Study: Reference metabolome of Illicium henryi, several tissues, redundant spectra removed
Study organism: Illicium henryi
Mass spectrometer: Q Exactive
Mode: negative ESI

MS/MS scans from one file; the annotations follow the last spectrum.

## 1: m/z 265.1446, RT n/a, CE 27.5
- Dominant: 122.037 [C7H6O2-•]; 123.045 [C7H7O2- loss of C8H14O2]
- Minor: 107.050 [C7H7O- loss of C8H14O3]; 125.097 [C8H13O- loss of C7H8O3]; 149.061 [C9H9O2- loss of C6H12O2]
- Trace: 95.050; 108.022; 121.029; 121.066; 265.145 [precursor]
## 2: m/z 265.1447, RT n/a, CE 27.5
- Dominant: 122.037 [C7H6O2-•]; 123.045 [C7H7O2- loss of C8H14O2]
- Minor: 107.051 [C7H7O- loss of C8H14O3]; 125.097 [C8H13O- loss of C7H8O3]; 149.061 [C9H9O2- loss of C6H12O2]
- Trace: 59.014; 85.030; 85.066; 95.051; 108.022; 121.030; 121.066; 123.082; 265.144 [precursor]
## 3: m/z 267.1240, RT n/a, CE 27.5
- Dominant: 59.014 [C2H3O2-]; 179.144 [C12H19O- loss of C2O4]; 223.134 [C13H19O3- loss of CO2]; 267.124 [precursor]
- Major: 57.035 [C3H5O-]; 69.035 [C4H5O- loss of C10H14O4]; 81.035 [C5H5O- loss of C9H14O4]; 83.050 [C5H7O- loss of C9H12O4]; 95.050 [C6H7O- loss of C8H12O4]; 97.066 [C6H9O- loss of C8H10O4]; 109.066 [C7H9O- loss of C7H10O4]; 111.081 [C7H11O- loss of C7H8O4]; 121.066 [C8H9O- loss of C6H10O4]; 123.082 [C8H11O- loss of C6H8O4]; 125.061 [C7H9O2- loss of C7H10O3]; 125.097 [C8H13O- loss of C6H6O4]; 127.077 [C7H11O2- loss of C7H8O3]; 163.113 [C11H15O- loss of C3H4O4]; 167.108 [C10H15O2- loss of C4H4O3]; 205.124 [C13H17O2- loss of CH2O3]; 223.169
- Minor: 71.050 [C4H7O- loss of C10H12O4]; 85.066 [C5H9O- loss of C9H10O4]; 135.082 [C9H11O- loss of C5H8O4]; 137.098 [C9H13O- loss of C5H6O4]; 151.112 [C10H15O- loss of C4H4O4]; 167.144 [C11H19O- loss of C3O4]; 177.128 [C12H17O- loss of C2H2O4]
## 4: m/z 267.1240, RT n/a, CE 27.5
- Dominant: 59.014 [C2H3O2-]; 179.144 [C12H19O- loss of C2O4]; 223.134 [C13H19O3- loss of CO2]; 267.124 [precursor]
- Major: 57.035 [C3H5O-]; 69.035 [C4H5O- loss of C10H14O4]; 81.035 [C5H5O- loss of C9H14O4]; 83.050 [C5H7O- loss of C9H12O4]; 95.050 [C6H7O- loss of C8H12O4]; 97.066 [C6H9O- loss of C8H10O4]; 109.066 [C7H9O- loss of C7H10O4]; 111.081 [C7H11O- loss of C7H8O4]; 121.066 [C8H9O- loss of C6H10O4]; 123.082 [C8H11O- loss of C6H8O4]; 125.061 [C7H9O2- loss of C7H10O3]; 125.097 [C8H13O- loss of C6H6O4]; 127.077 [C7H11O2- loss of C7H8O3]; 163.113 [C11H15O- loss of C3H4O4]; 167.108 [C10H15O2- loss of C4H4O3]; 205.124 [C13H17O2- loss of CH2O3]; 223.169
- Minor: 71.050 [C4H7O- loss of C10H12O4]; 85.066 [C5H9O- loss of C9H10O4]; 135.082 [C9H11O- loss of C5H8O4]; 137.098 [C9H13O- loss of C5H6O4]; 151.112 [C10H15O- loss of C4H4O4]; 167.144 [C11H19O- loss of C3O4]; 177.128 [C12H17O- loss of C2H2O4]
## 5: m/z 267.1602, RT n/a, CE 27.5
- Dominant: 267.160 [precursor]
- Minor: 57.035 [C3H5O-]; 59.014 [C2H3O2-]; 72.993 [C2HO3- loss of C13H22O]; 83.050 [C5H7O- loss of C10H16O3]; 95.087 [C7H11- loss of C8H12O4]; 137.097 [C9H13O- loss of C6H10O3]; 193.160 [C13H21O- loss of C2H2O3]; 195.176 [C13H23O- loss of C2O3]; 205.160 [C14H21O- loss of CH2O3]; 223.171 [C14H23O2- loss of CO2]; 249.150 [C15H21O3- loss of H2O]
- Trace: 55.082; 69.035 [C4H5O- loss of C11H18O3]; 73.030 [C3H5O2- loss of C12H18O2]; 99.045 [C5H7O2- loss of C10H16O2]; 109.066 [C7H9O- loss of C8H14O3]; 111.082 [C7H11O- loss of C8H12O3]; 139.113 [C9H15O- loss of C6H8O3]; 149.098 [C10H13O- loss of C5H10O3]; 165.129 [C11H17O- loss of C4H6O3]; 193.124 [C12H17O2- loss of C3H6O2]; 221.155 [C14H21O2- loss of CH2O2]
## 6: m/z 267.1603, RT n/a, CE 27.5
- Dominant: 58.006; 223.171 [C14H23O2- loss of CO2]
- Major: 59.014 [C2H3O2-]; 73.029 [C3H5O2- loss of C12H18O2]; 205.161 [C14H21O- loss of CH2O3]; 267.161 [precursor]
- Minor: 149.097 [C10H13O- loss of C5H10O3]; 235.134 [C14H19O3- loss of CH4O]
- Trace: 57.035; 59.985; 71.014; 83.050; 97.030; 107.050; 135.082; 141.092; 153.092; 163.113; 180.790; 203.143; 233.155; 249.149
## 7: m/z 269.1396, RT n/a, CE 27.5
- Dominant: 99.045 [C5H7O2- loss of C9H14O3]; 251.129 [C14H19O4- loss of H2O]; 269.139 [precursor]
- Major: 57.035 [C3H5O-]; 97.066 [C6H9O- loss of C8H12O4]; 123.081 [C8H11O- loss of C6H10O4]; 239.129 [C13H19O4- loss of CH2O]
- Minor: 59.014 [C2H3O2-]; 69.035 [C4H5O-]; 71.050 [C4H7O- loss of C10H14O4]; 83.050 [C5H7O- loss of C9H14O4]; 85.066 [C5H9O- loss of C9H12O4]; 95.050 [C6H7O- loss of C8H14O4]; 109.066 [C7H9O- loss of C7H12O4]; 111.082 [C7H11O- loss of C7H10O4]; 121.066 [C8H9O- loss of C6H12O4]; 127.077 [C7H11O2- loss of C7H10O3]; 139.077 [C8H11O2- loss of C6H10O3]; 152.085; 163.113 [C11H15O- loss of C3H6O4]; 169.123 [C10H17O2- loss of C4H4O3]; 225.114 [C12H17O4- loss of C2H4O]
- Trace: 81.035; 83.105; 125.097; 137.097; 207.139; 239.168
## 8: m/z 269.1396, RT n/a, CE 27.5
- Dominant: 269.140 [precursor]
- Major: 207.139 [C13H19O2- loss of CH2O3]; 225.150 [C13H21O3- loss of CO2]
- Minor: 59.014 [C2H3O2-]; 71.014 [C3H3O2- loss of C11H18O3]; 81.035 [C5H5O- loss of C9H16O4]; 83.051 [C5H7O- loss of C9H14O4]; 97.066 [C6H9O- loss of C8H12O4]; 99.045 [C5H7O2- loss of C9H14O3]; 109.066 [C7H9O- loss of C7H12O4]; 123.082 [C8H11O- loss of C6H10O4]; 137.098 [C9H13O- loss of C5H8O4]; 139.077 [C8H11O2- loss of C6H10O3]; 141.092 [C8H13O2- loss of C6H8O3]; 181.160 [C12H21O- loss of C2O4]
- Trace: 57.035 [C3H5O-]; 59.898; 60.993 [CHO3-]; 71.050 [C4H7O- loss of C10H14O4]; 73.030 [C3H5O2- loss of C11H16O3]; 81.071 [C6H9- loss of C8H12O5]; 85.066 [C5H9O- loss of C9H12O4]; 95.050 [C6H7O- loss of C8H14O4]; 99.082 [C6H11O- loss of C8H10O4]; 116.923; 121.066 [C8H9O- loss of C6H12O4]; 125.097 [C8H13O- loss of C6H8O4]; 169.088 [C9H13O3- loss of C5H8O2]
## 9: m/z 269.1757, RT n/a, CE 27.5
- Dominant: 269.176 [precursor]
- Major: 57.034 [C3H5O-]; 59.014 [C2H3O2-]; 69.034 [C4H5O-]; 73.029 [C3H5O2- loss of C12H20O2]; 147.118 [C11H15- loss of C4H10O4]; 189.129 [C13H17O- loss of C2H8O3]
- Minor: 71.050 [C4H7O- loss of C11H18O3]; 83.050 [C5H7O- loss of C10H18O3]; 85.066 [C5H9O- loss of C10H16O3]; 95.050 [C6H7O- loss of C9H18O3]; 97.066 [C6H9O- loss of C9H16O3]; 99.045 [C5H7O2- loss of C10H18O2]; 109.066 [C7H9O- loss of C8H16O3]; 111.082 [C7H11O- loss of C8H14O3]; 113.061 [C6H9O2- loss of C9H16O2]; 225.149 [C13H21O3- loss of C2H4O]; 251.130
- Trace: 84.022; 93.071 [C7H9- loss of C8H16O4]; 123.081 [C8H11O- loss of C7H14O3]; 207.139 [C13H19O2- loss of C2H6O2]; 215.145 [C15H19O- loss of 3 H2O]; 221.155 [C14H21O2- loss of CH4O2]; 239.166 [C14H23O3- loss of CH2O]
## 10: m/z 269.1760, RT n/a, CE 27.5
- Dominant: 215.144 [C15H19O- loss of 3 H2O]; 269.176 [precursor]
- Major: 97.066 [C6H9O- loss of C9H16O3]; 135.082 [C9H11O- loss of C6H14O3]; 225.150 [C13H21O3- loss of C2H4O]; 233.155 [C15H21O2- loss of 2 H2O]
- Minor: 57.035 [C3H5O-]; 59.014 [C2H3O2-]; 71.050 [C4H7O- loss of C11H18O3]; 73.029 [C3H5O2- loss of C12H20O2]; 83.050 [C5H7O- loss of C10H18O3]; 99.009 [C4H3O3- loss of C11H22O]; 123.045 [C7H7O2- loss of C8H18O2]; 125.097 [C8H13O- loss of C7H12O3]; 159.082; 191.144 [C13H19O- loss of C2H6O3]; 207.139 [C13H19O2- loss of C2H6O2]
- Trace: 55.019 [C3H3O-]; 85.030; 85.066; 95.050 [C6H7O- loss of C9H18O3]; 111.081; 123.082 [C8H11O- loss of C7H14O3]; 165.128 [C11H17O- loss of C4H8O3]; 171.082 [C12H11O- loss of C3H14O3]; 172.089; 181.160; 205.160
## 11: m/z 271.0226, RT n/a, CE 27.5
- Dominant: 78.959 [O3P- loss of C7H12O6]; 96.970 [H2O4P- loss of C7H10O5]
- Major: 96.960
- Minor: 142.999 [C5H3O5- loss of C2H9O4P]
- Trace: 71.014; 173.009
## 12: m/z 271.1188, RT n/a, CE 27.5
- Dominant: 59.014 [C2H3O2-]
- Major: 97.066 [C6H9O- loss of C7H10O5]
- Trace: 167.108; 174.017; 211.097; 271.119 [precursor]

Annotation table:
1 (265.1446): Ion formula C15H21O4-; adduct and structure open.
2 (265.1447): Ion formula C15H21O4-; adduct and structure open.
3 (267.1240): Ion C14H19O5-, likely [M-H]- of C14H20O5; structure open.
4 (267.1240): Ion C14H19O5-, likely [M-H]- of C14H20O5; structure open.
5 (267.1602): Ion formula C15H23O4-; adduct and structure open.
6 (267.1603): Formula only (level 4): ion C15H23O4-; adduct uncertain.
7 (269.1396): Ion formula C14H21O5-; adduct and structure open.
8 (269.1396): Ion formula C14H21O5-; adduct and structure open.
9 (269.1757): Ion C15H25O4-, likely [M-H]- of C15H26O4; structure open. Class: Prenol lipids.
Ranked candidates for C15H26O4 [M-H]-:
- Oxytropiol G, CC(C)C1=CC2C(C(O)CC2(C)O)C(O)(CO)CC1 16%
- (1R,2R,4S,5S,6R,7S)4,5-epoxygermacra-9Z-en-1,2,6-triol, CC1=CCC(C(C)C)C(O)C2OC2(C)CC(O)C1O 6%
- something else 78%
10 (269.1760): Ion C15H25O4-, likely [M-H]- of C15H26O4; structure open.
Ranked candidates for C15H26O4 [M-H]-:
- Oxytropiol G, CC(C)C1=CC2C(C(O)CC2(C)O)C(O)(CO)CC1 7%
- CCCCCC(O)C=CC1C(O)CC(O)C1CC=O 4%
- something else 89%
11 (271.0226): Ion C7H12O9P-, likely [M-H]- of C7H13O9P; structure open.
12 (271.1188): Ion C13H19O6-, likely [M-H]- of C13H20O6; structure open.
